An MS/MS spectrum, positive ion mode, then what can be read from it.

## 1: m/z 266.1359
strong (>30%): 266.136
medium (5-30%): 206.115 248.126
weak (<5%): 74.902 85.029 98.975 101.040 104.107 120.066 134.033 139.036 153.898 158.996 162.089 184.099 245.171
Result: Composition C12H21NNaO4+; not identified further. (p = 0.94). Retention 70 s.
Assigned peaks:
  266.136 C12H21NNaO4+ (precursor)
  248.126 C12H19NNaO3+
  206.115 C10H17NNaO2+
  162.089 C8H13NNaO+
  139.036 C5H8NaO3+
  120.066 C4H10NO3+
  104.107 C5H14NO+
  85.029 C4H5O2+

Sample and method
Organism or sample type: Solanum lycopersicum
Mass spectrometer: Q Exactive
This injection: time: 3 days post planting; extract: methanol-water (1:1); method: Scherzo column, positive ESI, Q Exactive; material: Seedling
Title: Tomato Endophyte Positive Mode
Keywords: Tomato, Endophyte
